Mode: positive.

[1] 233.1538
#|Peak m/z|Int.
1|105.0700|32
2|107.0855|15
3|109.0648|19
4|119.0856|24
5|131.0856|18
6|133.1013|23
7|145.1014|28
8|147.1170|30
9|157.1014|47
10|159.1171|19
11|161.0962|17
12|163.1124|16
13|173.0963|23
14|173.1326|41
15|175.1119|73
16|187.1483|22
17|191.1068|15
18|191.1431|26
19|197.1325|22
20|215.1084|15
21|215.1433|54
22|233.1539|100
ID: Composition C15H21O2+; not identified further. Retention 8.5 min.
Peak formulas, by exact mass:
233.1539 C15H21O2+ precursor
215.1433 C15H19O+
197.1325 C15H17+
191.1431 C13H19O+
191.1068 C12H15O2+
187.1483 C14H19+
175.1119 C12H15O+
173.1326 C13H17+
173.0963 C12H13O+
163.1124 C11H15O+
161.0962 C11H13O+
159.1171 C12H15+
157.1014 C12H13+
147.1170 C11H15+
145.1014 C11H13+
133.1013 C10H13+
131.0856 C10H11+
119.0856 C9H11+
109.0648 C7H9O+
107.0855 C8H11+
105.0700 C8H9+

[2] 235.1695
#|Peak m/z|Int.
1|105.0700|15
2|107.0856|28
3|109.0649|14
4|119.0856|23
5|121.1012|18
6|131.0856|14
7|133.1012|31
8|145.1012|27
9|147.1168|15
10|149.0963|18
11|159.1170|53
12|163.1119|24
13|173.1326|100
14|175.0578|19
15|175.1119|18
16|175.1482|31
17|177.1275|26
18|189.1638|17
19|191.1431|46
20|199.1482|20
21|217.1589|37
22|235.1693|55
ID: Composition C15H23O2+; not identified further. Retention 8.6 min.
Peak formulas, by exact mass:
235.1693 C15H23O2+ precursor
217.1589 C15H21O+
199.1482 C15H19+
191.1431 C13H19O+
189.1638 C14H21+
177.1275 C12H17O+
175.1482 C13H19+
175.1119 C12H15O+
173.1326 C13H17+
163.1119 C11H15O+
159.1170 C12H15+
149.0963 C10H13O+
147.1168 C11H15+
145.1012 C11H13+
133.1012 C10H13+
131.0856 C10H11+
119.0856 C9H11+
109.0649 C7H9O+
107.0856 C8H11+
105.0700 C8H9+

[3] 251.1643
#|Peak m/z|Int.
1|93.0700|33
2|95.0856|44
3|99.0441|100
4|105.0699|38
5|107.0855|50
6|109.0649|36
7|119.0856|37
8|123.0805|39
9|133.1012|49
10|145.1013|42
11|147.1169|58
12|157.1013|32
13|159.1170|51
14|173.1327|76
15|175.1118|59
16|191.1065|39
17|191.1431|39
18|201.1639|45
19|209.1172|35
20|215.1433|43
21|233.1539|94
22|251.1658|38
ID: Composition C15H23O3+; not identified further. Retention 8.6 min.
Peak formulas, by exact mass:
251.1658 C15H23O3+ precursor
233.1539 C15H21O2+
215.1433 C15H19O+
209.1172 C12H17O3+
191.1431 C13H19O+
191.1065 C12H15O2+
175.1118 C12H15O+
173.1327 C13H17+
159.1170 C12H15+
157.1013 C12H13+
147.1169 C11H15+
145.1013 C11H13+
133.1012 C10H13+
119.0856 C9H11+
109.0649 C7H9O+
107.0855 C8H11+
105.0699 C8H9+
99.0441 C5H7O2+
95.0856 C7H11+
93.0700 C7H9+

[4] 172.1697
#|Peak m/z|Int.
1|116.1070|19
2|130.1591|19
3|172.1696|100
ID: Likely formula C10H21NO ([M+H]+, ion C10H22NO+). Retention 8.6 min.
Candidates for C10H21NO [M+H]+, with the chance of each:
N,N-Dibutylacetamide, CCCCN(CCCC)C(C)=O (17%)
other (83%)
Peak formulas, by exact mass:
172.1696 C10H22NO+ precursor
130.1591 C8H20N+
116.1070 C6H14NO+

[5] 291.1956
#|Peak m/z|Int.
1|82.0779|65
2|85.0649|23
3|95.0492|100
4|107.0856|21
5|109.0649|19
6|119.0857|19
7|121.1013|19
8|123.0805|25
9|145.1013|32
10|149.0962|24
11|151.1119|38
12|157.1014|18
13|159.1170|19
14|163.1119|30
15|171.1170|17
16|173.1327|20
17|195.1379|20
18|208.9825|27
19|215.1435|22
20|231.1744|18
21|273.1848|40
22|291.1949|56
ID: Composition C18H27O3+; not identified further. Retention 8.5 min.
Peak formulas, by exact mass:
291.1949 C18H27O3+ precursor
273.1848 C18H25O2+
231.1744 C16H23O+
215.1435 C15H19O+
195.1379 C12H19O2+
173.1327 C13H17+
171.1170 C13H15+
163.1119 C11H15O+
159.1170 C12H15+
157.1014 C12H13+
151.1119 C10H15O+
149.0962 C10H13O+
145.1013 C11H13+
119.0857 C9H11+
109.0649 C7H9O+
107.0856 C8H11+
95.0492 C6H7O+
85.0649 C5H9O+

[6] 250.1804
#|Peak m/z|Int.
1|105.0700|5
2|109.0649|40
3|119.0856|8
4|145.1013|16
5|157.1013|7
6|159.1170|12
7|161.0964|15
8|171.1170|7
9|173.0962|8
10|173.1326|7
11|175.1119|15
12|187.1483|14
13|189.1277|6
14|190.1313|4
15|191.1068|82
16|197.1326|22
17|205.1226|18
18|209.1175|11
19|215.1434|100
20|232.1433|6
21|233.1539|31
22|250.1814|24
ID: Composition C15H24NO2+; not identified further. Retention 8.6 min.
Peak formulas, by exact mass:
250.1814 C15H24NO2+ precursor
233.1539 C15H21O2+
215.1434 C15H19O+
205.1226 C13H17O2+
197.1326 C15H17+
191.1068 C12H15O2+
189.1277 C13H17O+
187.1483 C14H19+
175.1119 C12H15O+
173.1326 C13H17+
173.0962 C12H13O+
171.1170 C13H15+
161.0964 C11H13O+
159.1170 C12H15+
157.1013 C12H13+
145.1013 C11H13+
119.0856 C9H11+
109.0649 C7H9O+
105.0700 C8H9+

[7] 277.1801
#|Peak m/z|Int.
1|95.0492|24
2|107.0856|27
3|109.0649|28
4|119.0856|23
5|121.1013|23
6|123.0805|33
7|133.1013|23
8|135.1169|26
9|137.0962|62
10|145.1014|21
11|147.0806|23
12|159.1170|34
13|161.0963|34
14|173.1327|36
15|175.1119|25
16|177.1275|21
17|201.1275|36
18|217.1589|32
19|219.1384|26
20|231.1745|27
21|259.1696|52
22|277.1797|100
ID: Composition C17H25O3+; not identified further. Retention 8.6 min.
Peak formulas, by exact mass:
277.1797 C17H25O3+ precursor
259.1696 C17H23O2+
231.1745 C16H23O+
219.1384 C14H19O2+
217.1589 C15H21O+
201.1275 C14H17O+
177.1275 C12H17O+
175.1119 C12H15O+
173.1327 C13H17+
161.0963 C11H13O+
159.1170 C12H15+
147.0806 C10H11O+
145.1014 C11H13+
137.0962 C9H13O+
135.1169 C10H15+
133.1013 C10H13+
119.0856 C9H11+
109.0649 C7H9O+
107.0856 C8H11+
95.0492 C6H7O+

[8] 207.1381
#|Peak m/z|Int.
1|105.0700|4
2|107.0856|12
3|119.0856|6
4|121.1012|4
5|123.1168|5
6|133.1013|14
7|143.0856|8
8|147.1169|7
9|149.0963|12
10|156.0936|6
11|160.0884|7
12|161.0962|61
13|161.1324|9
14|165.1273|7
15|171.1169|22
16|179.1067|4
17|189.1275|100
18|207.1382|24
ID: Composition C13H19O2+; not identified further. Retention 8.5 min.
Peak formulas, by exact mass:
207.1382 C13H19O2+ precursor
189.1275 C13H17O+
179.1067 C11H15O2+
171.1169 C13H15+
165.1273 C11H17O+
161.1324 C12H17+
161.0962 C11H13O+
149.0963 C10H13O+
147.1169 C11H15+
143.0856 C11H11+
133.1013 C10H13+
123.1168 C9H15+
119.0856 C9H11+
107.0856 C8H11+
105.0700 C8H9+

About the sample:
Source given for the study: environmental samples
Instrument: Q Exactive
Study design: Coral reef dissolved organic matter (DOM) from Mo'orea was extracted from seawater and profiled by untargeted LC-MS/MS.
Setting: coral reef, Mo'orea
Material: seawater DOM (PPL extract)
Method: Q Exactive LC-MS/MS, PPL extract
Dataset: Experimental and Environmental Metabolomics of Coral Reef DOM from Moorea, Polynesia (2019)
